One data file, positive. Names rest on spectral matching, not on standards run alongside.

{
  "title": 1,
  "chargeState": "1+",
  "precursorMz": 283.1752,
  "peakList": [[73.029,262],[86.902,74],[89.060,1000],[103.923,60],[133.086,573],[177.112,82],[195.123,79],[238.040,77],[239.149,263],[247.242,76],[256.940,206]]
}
[M+H]+ of C12H26O7. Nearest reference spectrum Hexaethylene glycol, C(O)COCCOCCOCCOCCOCCO; the fit is partial, so an isomer is as likely. RT = 40 s.
Peak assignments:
  89.060: C4H9O2+
  133.086: C6H13O3+
  177.112: C8H17O4+
  195.123: C8H19O5+ (loss of C4H8O2)
  239.149: C10H23O6+ (loss of C2H4O)

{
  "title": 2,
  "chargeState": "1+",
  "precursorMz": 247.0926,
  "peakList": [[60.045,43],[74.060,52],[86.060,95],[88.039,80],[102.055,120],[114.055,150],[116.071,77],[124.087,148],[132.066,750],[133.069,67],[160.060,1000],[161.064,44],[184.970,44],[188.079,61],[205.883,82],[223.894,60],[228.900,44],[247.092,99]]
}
Composition C9H15N2O6+; not identified further. RT = 42 s.
Peak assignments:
  60.045: C2H6NO+
  74.060: C3H8NO+
  86.060: C4H8NO+
  88.039: C3H6NO2+
  102.055: C4H8NO2+
  114.055: C5H8NO2+
  116.071: C5H10NO2+
  132.066: C5H10NO3+
  160.060: C6H10NO4+ (loss of C3H5NO2)
  247.092: C9H15N2O6+ precursor
Structure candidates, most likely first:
  O=C(O)CN(CO)CCN(CC(=O)O)CC(=O)O as [M+H-H2O]+ 0.17
  C=[N+](CCN(CC(=O)O)CC(=O)O)CC(=O)O as [M]+ 0.06
  something else 0.77

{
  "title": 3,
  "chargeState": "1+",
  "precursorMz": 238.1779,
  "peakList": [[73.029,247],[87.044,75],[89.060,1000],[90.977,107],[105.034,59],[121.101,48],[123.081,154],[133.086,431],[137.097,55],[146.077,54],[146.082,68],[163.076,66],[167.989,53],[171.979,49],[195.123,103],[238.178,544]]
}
Composition C12H25NNaO2+; not identified further. Another ion of the same compound would help confirm this. RT = 274 s.
Peak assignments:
  73.029: C3H5O2+
  87.044: C4H7O2+
  121.101: C9H13+
  123.081: C8H11O+
  137.097: C9H13O+
  238.178: C12H25NNaO2+ precursor

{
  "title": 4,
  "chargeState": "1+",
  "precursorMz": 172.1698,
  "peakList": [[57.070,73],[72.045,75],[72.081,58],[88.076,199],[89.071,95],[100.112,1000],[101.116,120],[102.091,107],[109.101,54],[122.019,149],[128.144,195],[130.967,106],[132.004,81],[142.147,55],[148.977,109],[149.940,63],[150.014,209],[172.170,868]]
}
Likely formula C10H21NO ([M+H]+, ion C10H22NO+). RT = 329 s.
Peak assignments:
  57.070: C4H9+
  72.045: C3H6NO+
  72.081: C4H10N+
  88.076: C4H10NO+ (loss of C6H12)
  100.112: C6H14N+ (loss of C4H8O)
  102.091: C5H12NO+ (loss of C5H10)
  109.101: C8H13+ (loss of C2H9NO)
  128.144: C8H18N+ (loss of C2H4O)
  172.170: C10H22NO+ precursor
Structure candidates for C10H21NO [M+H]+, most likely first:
  N,N-Dimethyloctanamide, CCCCCCCC(=O)N(C)C 0.08
  N-pentylpentanamide, CCCCCNC(=O)CCCC 0.05
  Decanamide, CCCCCCCCCC(N)=O 0.05
  something else 0.82

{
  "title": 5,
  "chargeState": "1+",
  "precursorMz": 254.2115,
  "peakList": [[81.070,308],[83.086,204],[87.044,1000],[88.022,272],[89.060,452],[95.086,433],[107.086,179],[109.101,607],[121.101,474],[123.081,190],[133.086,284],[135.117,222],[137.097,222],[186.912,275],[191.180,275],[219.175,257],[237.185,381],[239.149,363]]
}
Likely formula C15H24O2 ([M+NH4]+, ion C15H28NO2+). RT = 339 s.
Peak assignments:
  81.070: C6H9+
  83.086: C6H11+
  87.044: C4H7O2+
  95.086: C7H11+
  107.086: C8H11+
  109.101: C8H13+
  121.101: C9H13+
  123.081: C8H11O+
  135.117: C10H15+
  137.097: C9H13O+
  191.180: C14H23+ (loss of CH5NO2)
  219.175: C15H23O+ (loss of H2O + NH3)
  237.185: C15H25O2+ (loss of NH3)

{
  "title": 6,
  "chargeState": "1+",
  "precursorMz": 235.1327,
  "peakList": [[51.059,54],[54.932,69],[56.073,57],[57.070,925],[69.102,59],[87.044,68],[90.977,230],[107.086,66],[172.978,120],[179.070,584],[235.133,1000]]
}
Likely formula C14H18O3 ([M+H]+, ion C14H19O3+). RT = 344 s.
Peak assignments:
  57.070: C4H9+
  87.044: C4H7O2+
  107.086: C8H11+
  179.070: C10H11O3+ (loss of C4H8)
  235.133: C14H19O3+ precursor
Structure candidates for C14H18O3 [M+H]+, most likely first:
  7-tert-butyl-5,8-dihydroxy-3,4-dihydro-2H-naphthalen-1-one, CC(C)(C)c1cc(O)c2c(c1O)C(=O)CCC2 0.09
  1-(3-acetyl-5-tert-butyl-2-hydroxyphenyl)ethanone, CC(=O)c1cc(C(C)(C)C)cc(C(C)=O)c1O 0.04
  CC(C)(C)c1cc(C(=O)O)c(O)c2c1CCC2 0.04
  something else 0.83

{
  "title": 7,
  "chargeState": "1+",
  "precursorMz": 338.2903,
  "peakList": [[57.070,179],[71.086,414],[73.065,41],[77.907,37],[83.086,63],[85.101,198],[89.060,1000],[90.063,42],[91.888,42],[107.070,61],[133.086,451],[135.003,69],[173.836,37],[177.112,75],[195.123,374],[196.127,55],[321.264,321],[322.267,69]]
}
Likely formula C17H36O5 ([M+NH4]+, ion C17H40NO5+). RT = 363 s.
Peak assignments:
  57.070: C4H9+
  71.086: C5H11+
  73.065: C4H9O+
  83.086: C6H11+
  85.101: C6H13+
  107.070: C4H11O3+
  195.123: C8H19O5+
  321.264: C17H37O5+ (loss of NH3)
Structure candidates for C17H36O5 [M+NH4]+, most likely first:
  2-[2-[2-(2-nonoxyethoxy)ethoxy]ethoxy]ethanol, CCCCCCCCCOCCOCCOCCOCCO 0.29
  2-[2-[2-[2-(7-methyloctoxy)ethoxy]ethoxy]ethoxy]ethanol, CC(C)CCCCCCOCCOCCOCCOCCO 0.18
  2-[2-[2-[2-(6-methyloctoxy)ethoxy]ethoxy]ethoxy]ethanol, CCC(C)CCCCCOCCOCCOCCOCCO 0.09
  something else 0.44

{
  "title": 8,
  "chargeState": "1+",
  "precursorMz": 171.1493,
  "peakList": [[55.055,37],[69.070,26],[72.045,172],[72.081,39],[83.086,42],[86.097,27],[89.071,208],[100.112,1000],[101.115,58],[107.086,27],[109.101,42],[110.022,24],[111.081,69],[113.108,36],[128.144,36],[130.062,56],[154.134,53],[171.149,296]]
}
Likely formula C9H18N2O ([M+H]+, ion C9H19N2O+). RT = 405 s.
Peak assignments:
  72.045: C3H6NO+ (loss of C6H13N)
  83.086: C6H11+ (loss of C3H8N2O)
  89.071: C3H9N2O+ (loss of C6H10)
  100.112: C6H14N+ (loss of C3H5NO)
  109.101: C8H13+ (loss of CH6N2O)
  111.081: C7H11O+ (loss of C2H8N2)
  171.149: C9H19N2O+ precursor
Structure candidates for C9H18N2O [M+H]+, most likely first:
  3-amino-N-cyclohexylpropanamide, NCCC(=O)NC1CCCCC1 0.04
  1-Cyclohexyl-3-ethylurea, CCNC(=O)NC1CCCCC1 0.04
  2-amino-N-cyclohexylpropanamide, CC(N)C(=O)NC1CCCCC1 0.03
  something else 0.89

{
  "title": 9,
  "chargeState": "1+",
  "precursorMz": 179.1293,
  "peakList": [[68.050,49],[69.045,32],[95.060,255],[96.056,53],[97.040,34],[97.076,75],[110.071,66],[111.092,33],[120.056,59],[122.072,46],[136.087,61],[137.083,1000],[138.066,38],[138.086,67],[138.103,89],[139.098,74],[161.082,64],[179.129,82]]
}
Composition C9H15N4+; not identified further. RT = 458 s.
Peak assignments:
  68.050: C4H6N+
  95.060: C5H7N2+ (loss of C4H8N2)
  96.056: C4H6N3+ (loss of C5H9N)
  97.076: C5H9N2+ (loss of C4H6N2)
  110.071: C5H8N3+ (loss of C4H7N)
  120.056: C6H6N3+ (loss of C3H9N)
  122.072: C6H8N3+ (loss of C3H7N)
  136.087: C7H10N3+ (loss of C2H5N)
  137.083: C6H9N4+ (loss of C3H6)
  138.103: C7H12N3+ (loss of C2H3N)
  139.098: C6H11N4+ (loss of C3H4)
  179.129: C9H15N4+ precursor

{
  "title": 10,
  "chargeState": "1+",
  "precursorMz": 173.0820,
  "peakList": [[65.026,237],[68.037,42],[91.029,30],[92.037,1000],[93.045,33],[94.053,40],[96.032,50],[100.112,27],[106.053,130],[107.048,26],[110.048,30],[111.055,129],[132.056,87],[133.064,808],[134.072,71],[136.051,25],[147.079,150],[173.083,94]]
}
Composition C9H9N4+; not identified further. May be an in-source fragment. RT = 472 s.
Peak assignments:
  65.026: C4H3N+•
  92.037: C5H4N2+•
  106.053: C6H6N2+•
  132.056: C7H6N3+ (loss of C2H3N)
  133.064: C7H7N3+•
  134.072: C7H8N3+ (loss of C2HN)
  147.079: C8H9N3+•
  173.083: C9H9N4+ precursor

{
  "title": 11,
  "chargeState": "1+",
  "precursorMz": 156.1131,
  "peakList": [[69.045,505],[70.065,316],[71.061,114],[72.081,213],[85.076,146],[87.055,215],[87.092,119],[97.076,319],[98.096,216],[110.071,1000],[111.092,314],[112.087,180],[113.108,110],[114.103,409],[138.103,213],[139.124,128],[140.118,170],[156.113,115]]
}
Likely formula C7H13N3O ([M+H]+, ion C7H14N3O+). RT = 480 s.
Peak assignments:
  69.045: C3H5N2+ (loss of C4H9NO)
  70.065: C4H8N+ (loss of C3H6N2O)
  71.061: C3H7N2+ (loss of C4H7NO)
  72.081: C4H10N+ (loss of C3H4N2O)
  85.076: C4H9N2+ (loss of C3H5NO)
  87.055: C3H7N2O+ (loss of C4H7N)
  87.092: C4H11N2+ (loss of C3H3NO)
  97.076: C5H9N2+ (loss of C2H5NO)
  98.096: C6H12N+ (loss of CH2N2O)
  110.071: C5H8N3+ (loss of C2H6O)
  111.092: C6H11N2+ (loss of CH3NO)
  112.087: C5H10N3+ (loss of C2H4O)
  113.108: C6H13N2+ (loss of HNCO)
  114.103: C5H12N3+ (loss of C2H2O)
  138.103: C7H12N3+ (loss of H2O)
  156.113: C7H14N3O+ precursor

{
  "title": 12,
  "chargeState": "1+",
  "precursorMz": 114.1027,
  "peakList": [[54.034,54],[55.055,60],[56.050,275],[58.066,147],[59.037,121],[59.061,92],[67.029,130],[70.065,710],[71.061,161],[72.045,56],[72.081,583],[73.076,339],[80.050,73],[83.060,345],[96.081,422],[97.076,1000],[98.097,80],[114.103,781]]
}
Composition C5H12N3+; not identified further. RT = 497 s.
Peak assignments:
  54.034: C3H4N+ (loss of C2H8N2)
  55.055: C4H7+ (loss of CH5N3)
  56.050: C3H6N+ (loss of C2H6N2)
  58.066: C3H8N+ (loss of C2H4N2)
  59.061: C2H7N2+ (loss of C3H5N)
  70.065: C4H8N+ (loss of CH4N2)
  71.061: C3H7N2+ (loss of C2H5N)
  72.081: C4H10N+ (loss of CH2N2)
  73.076: C3H9N2+ (loss of C2H3N)
  83.060: C4H7N2+ (loss of CH5N)
  97.076: C5H9N2+ (loss of NH3)
  114.103: C5H12N3+ precursor

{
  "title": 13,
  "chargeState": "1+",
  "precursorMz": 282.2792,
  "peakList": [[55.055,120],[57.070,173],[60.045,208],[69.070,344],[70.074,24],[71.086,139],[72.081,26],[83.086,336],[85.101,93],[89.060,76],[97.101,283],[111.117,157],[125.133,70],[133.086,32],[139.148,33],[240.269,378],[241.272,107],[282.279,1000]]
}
Composition C18H36NO+; not identified further. RT = 519 s.
Peak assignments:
  55.055: C4H7+
  57.070: C4H9+
  60.045: C2H6NO+
  69.070: C5H9+
  71.086: C5H11+
  72.081: C4H10N+
  83.086: C6H11+
  85.101: C6H13+
  97.101: C7H13+
  111.117: C8H15+
  125.133: C9H17+
  139.148: C10H19+
  240.269: C16H34N+ (loss of C2H2O)
  282.279: C18H36NO+ precursor
Structure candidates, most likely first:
  N-[(E)-hexadec-2-enyl]acetamide, CCCCCCCCCCCCCC=CCNC(C)=O as [M+H]+ 0.44
  N-[(2S,3R)-3-hydroxyhexadecan-2-yl]acetamide, CCCCCCCCCCCCCC(O)C(C)NC(C)=O as [M+H-H2O]+ 0.08
  something else 0.48

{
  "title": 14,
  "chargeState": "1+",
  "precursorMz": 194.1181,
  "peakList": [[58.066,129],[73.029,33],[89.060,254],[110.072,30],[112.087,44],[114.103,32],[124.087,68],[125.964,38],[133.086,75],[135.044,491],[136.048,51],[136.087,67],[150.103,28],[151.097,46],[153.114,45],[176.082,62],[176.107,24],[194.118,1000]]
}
Composition C11H16NO2+; not identified further. RT = 520 s.
Peak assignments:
  58.066: C3H8N+
  73.029: C3H5O2+
  135.044: C8H7O2+ (loss of C3H9N)
  176.107: C11H14NO+ (loss of H2O)
  194.118: C11H16NO2+ precursor
Structure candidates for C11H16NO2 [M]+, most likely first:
  (4-carboxyphenyl)methyl-trimethylazanium, C[N+](C)(C)Cc1ccc(C(=O)O)cc1 0.41
  something else 0.59

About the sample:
Instrument: Q Exactive
Study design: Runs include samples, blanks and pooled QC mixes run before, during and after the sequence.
Dataset: Laboratory UC Berkeley Metabolomics
Repository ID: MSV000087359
